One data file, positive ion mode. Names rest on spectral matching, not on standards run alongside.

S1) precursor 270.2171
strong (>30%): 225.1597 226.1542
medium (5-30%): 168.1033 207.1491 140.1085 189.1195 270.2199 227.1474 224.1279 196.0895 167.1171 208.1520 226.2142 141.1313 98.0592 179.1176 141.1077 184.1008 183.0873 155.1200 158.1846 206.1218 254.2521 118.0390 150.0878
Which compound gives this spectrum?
The ion is C14H28N3O2+. RT = 10.8 min.
Fragment ions: 270.2199: C14H28N3O2+ precursor; 226.1542: C11H20N3O2+ (C3H8 lost); 225.1597: C12H21N2O2+ (C2H7N lost); 207.1491: C12H19N2O+ (C2H9NO lost); 167.1171: C9H15N2O+ (C5H13NO lost); 98.0592: C5H8NO+ (C9H20N2O lost)

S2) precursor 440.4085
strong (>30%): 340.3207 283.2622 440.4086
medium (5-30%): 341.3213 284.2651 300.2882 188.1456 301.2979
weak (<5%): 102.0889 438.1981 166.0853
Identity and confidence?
C27H54NO3+; most likely C27H53NO3 as [M+H]+. No structure assigned. Class: Fatty Acyls. RT = 7.8 min.
Candidates for C27H53NO3 [M+H]+, with the chance of each: CCCCCCCCCCCCCCCC(=O)OCCN1C(C)(C)CC(O)CC1(C)C (in silico) 21%; none of these 79%
Fragment ions: 440.4086: C27H54NO3+ precursor; 340.3207: C21H42NO2+ (C6H12O lost); 300.2882: C18H38NO2+ (C9H16O lost); 283.2622: C18H35O2+ (C9H19NO lost)

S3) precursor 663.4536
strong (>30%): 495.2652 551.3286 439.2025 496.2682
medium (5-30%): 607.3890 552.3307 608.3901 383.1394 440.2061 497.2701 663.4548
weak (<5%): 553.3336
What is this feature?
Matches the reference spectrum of Tris(2,4-di-tert-butylphenyl)phosphate. Formula C42H63O4P, ion [M+H]+, structure CC(C)(C)c1cc(C(C)(C)C)ccc1OP(=O)(Oc1ccc(C(C)(C)C)cc1C(C)(C)C)Oc1ccc(C(C)(C)C)cc1C(C)(C)C. RT = 9.7 min.
Fragment ions: 663.4548: C42H64O4P+ precursor; 607.3890: C38H56O4P+ (C4H8 lost); 551.3286: C34H48O4P+ (C8H16 lost); 495.2652: C30H40O4P+ (C12H24 lost); 439.2025: C26H32O4P+; 383.1394: C22H24O4P+

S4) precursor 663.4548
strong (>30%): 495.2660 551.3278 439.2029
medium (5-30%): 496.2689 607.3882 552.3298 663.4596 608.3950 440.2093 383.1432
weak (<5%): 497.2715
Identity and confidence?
C42H63O4P, seen as [M+H]+. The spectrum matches Tris(2,4-di-tert-butylphenyl)phosphate, CC(C)(C)c1ccc(OP(=O)(Oc2ccc(C(C)(C)C)cc2C(C)(C)C)Oc2ccc(C(C)(C)C)cc2C(C)(C)C)c(C(C)(C)C)c1 (MSI level 2). (Organic phosphoric acids and derivatives). RT = 9.6 min.
Fragment ions: 663.4596: C42H64O4P+ precursor; 608.3950: C38H57O4P+•; 607.3882: C38H56O4P+ (C4H8 lost); 551.3278: C34H48O4P+ (C8H16 lost); 495.2660: C30H40O4P+ (C12H24 lost); 439.2029: C26H32O4P+

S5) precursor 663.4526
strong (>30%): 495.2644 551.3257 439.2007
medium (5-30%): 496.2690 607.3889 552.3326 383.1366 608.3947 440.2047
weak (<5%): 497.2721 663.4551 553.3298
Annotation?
[M+H]+, C42H63O4P, C(C)(C)(C)c1cc(C(C)(C)C)ccc1OP(=O)(Oc1ccc(C(C)(C)C)cc1C(C)(C)C)Oc1ccc(C(C)(C)C)cc1C(C)(C)C, Tris(2,4-di-tert-butylphenyl)phosphate [level 2]. RT = 10.3 min.
Fragment ions: 663.4551: C42H64O4P+ precursor; 607.3889: C38H56O4P+ (C4H8 lost); 552.3326: C34H49O4P+•; 551.3257: C34H48O4P+ (C8H16 lost); 495.2644: C30H40O4P+ (C12H24 lost); 439.2007: C26H32O4P+

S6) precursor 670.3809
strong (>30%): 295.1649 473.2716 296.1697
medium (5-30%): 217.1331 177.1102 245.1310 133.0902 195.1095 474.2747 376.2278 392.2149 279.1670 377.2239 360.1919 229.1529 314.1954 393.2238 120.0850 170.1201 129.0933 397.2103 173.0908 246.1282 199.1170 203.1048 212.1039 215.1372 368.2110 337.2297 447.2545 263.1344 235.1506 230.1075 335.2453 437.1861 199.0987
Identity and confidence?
C35H52N5O8+; most likely C35H51N5O8 as [M+H]+. No structure assigned. Class: Polypeptides. RT = 7.7 min.
Fragment ions: 397.2103: C23H29N2O4+; 393.2238: C17H33N2O8+; 376.2278: C25H30NO2+; 368.2110: C25H26N3+; 360.1919: C19H26N3O4+; 295.1649: C15H23N2O4+; 263.1344: C9H19N4O5+; 246.1282: C18H16N+; 245.1310: C19H17+; 217.1331: C13H17N2O+; 173.0908: C7H13N2O3+

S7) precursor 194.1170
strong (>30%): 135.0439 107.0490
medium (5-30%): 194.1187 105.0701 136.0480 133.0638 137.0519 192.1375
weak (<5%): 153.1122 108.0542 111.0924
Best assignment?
The ion is C11H16NO2+. RT = 13.1 min.
Candidates, with the chance of each: (4-carboxyphenyl)methyl-trimethylazanium, C[N+](C)(C)Cc1ccc(C(=O)O)cc1 as [M]+ 14%; 2-phenyl-2-(trimethylazaniumyl)acetate, C[N+](C)(C)C(C(=O)[O-])c1ccccc1 as [M+H]+ 3%; C[N+](C)(C)CC(=O)c1ccc(O)cc1 as [M]+ (in silico) 3%; none of these 80%
Fragment ions: 194.1187: C11H16NO2+ precursor; 135.0439: C8H7O2+ (C3H9N lost); 133.0638: C9H9O+ (C2H7NO lost); 107.0490: C7H7O+ (C4H9NO lost); 105.0701: C8H9+ (C3H7NO2 lost)

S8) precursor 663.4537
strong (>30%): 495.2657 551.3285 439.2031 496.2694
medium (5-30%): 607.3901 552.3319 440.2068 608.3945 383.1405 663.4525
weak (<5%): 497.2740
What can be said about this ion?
Neutral formula C42H63O4P ([M+H]+); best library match Tris(2,4-di-tert-butylphenyl)phosphate, SMILES CC(C)(C)c1ccc(OP(=O)(Oc2ccc(C(C)(C)C)cc2C(C)(C)C)Oc2ccc(C(C)(C)C)cc2C(C)(C)C)c(C(C)(C)C)c1. RT = 9.9 min.
Fragment ions: 663.4525: C42H64O4P+ precursor; 607.3901: C38H56O4P+ (C4H8 lost); 551.3285: C34H48O4P+ (C8H16 lost); 495.2657: C30H40O4P+ (C12H24 lost); 439.2031: C26H32O4P+; 383.1405: C22H24O4P+

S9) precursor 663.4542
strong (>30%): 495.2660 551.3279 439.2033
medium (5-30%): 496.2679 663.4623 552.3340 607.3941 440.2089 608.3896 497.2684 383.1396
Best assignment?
Putatively Tris(2,4-di-tert-butylphenyl)phosphate (C42H63O4P, [M+H]+): c1cc(OP(=O)(Oc2ccc(C(C)(C)C)cc2C(C)(C)C)Oc2ccc(C(C)(C)C)cc2C(C)(C)C)c(C(C)(C)C)cc1C(C)(C)C. Compound class: Organic phosphoric acids and derivatives. RT = 9.6 min.
Fragment ions: 551.3279: C34H48O4P+ (C8H16 lost); 495.2660: C30H40O4P+ (C12H24 lost); 439.2033: C26H32O4P+; 383.1396: C22H24O4P+

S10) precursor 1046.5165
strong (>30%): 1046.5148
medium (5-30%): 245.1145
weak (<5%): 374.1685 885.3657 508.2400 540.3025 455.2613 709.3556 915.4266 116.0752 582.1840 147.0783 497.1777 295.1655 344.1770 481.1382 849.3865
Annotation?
No annotation. RT = 8.0 min

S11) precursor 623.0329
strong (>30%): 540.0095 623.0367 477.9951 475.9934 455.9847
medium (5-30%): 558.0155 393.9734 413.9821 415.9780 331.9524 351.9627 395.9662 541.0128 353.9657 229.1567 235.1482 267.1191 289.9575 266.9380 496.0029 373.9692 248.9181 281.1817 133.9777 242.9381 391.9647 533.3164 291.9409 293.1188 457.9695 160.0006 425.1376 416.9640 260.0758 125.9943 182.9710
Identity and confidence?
Unassigned. RT = 12.0 min

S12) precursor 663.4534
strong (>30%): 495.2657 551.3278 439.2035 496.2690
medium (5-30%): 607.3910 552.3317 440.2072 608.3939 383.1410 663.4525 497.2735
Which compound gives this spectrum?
Tris(2,4-di-tert-butylphenyl)phosphate, C42H63O4P, [M+H]+, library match (level 2). SMILES CC(C)(C)c1ccc(OP(=O)(Oc2ccc(C(C)(C)C)cc2C(C)(C)C)Oc2ccc(C(C)(C)C)cc2C(C)(C)C)c(C(C)(C)C)c1. RT = 9.7 min.
Fragment ions: 663.4525: C42H64O4P+ precursor; 607.3910: C38H56O4P+ (C4H8 lost); 551.3278: C34H48O4P+ (C8H16 lost); 495.2657: C30H40O4P+ (C12H24 lost); 439.2035: C26H32O4P+; 383.1410: C22H24O4P+

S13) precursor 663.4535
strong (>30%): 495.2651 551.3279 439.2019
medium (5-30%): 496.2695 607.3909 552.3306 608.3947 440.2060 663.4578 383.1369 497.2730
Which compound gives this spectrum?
C42H63O4P, seen as [M+H]+. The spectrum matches Tris(2,4-di-tert-butylphenyl)phosphate, CC(C)(C)c1ccc(OP(=O)(Oc2ccc(C(C)(C)C)cc2C(C)(C)C)Oc2ccc(C(C)(C)C)cc2C(C)(C)C)c(C(C)(C)C)c1 (MSI level 2). Compound class: Organic phosphoric acids and derivatives. RT = 9.7 min.
Fragment ions: 663.4578: C42H64O4P+ precursor; 607.3909: C38H56O4P+ (C4H8 lost); 551.3279: C34H48O4P+ (C8H16 lost); 495.2651: C30H40O4P+ (C12H24 lost); 439.2019: C26H32O4P+

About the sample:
Species: Staphylococcus aureus
Mass spectrometer: maXis
Medium: BHI with XAD16
Method: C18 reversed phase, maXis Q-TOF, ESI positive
Strain: JE2
Treatment: monoculture
Setting: anaerobic
Extract: methanol-water (4:1)
Material: culture XAD16 extract
Study: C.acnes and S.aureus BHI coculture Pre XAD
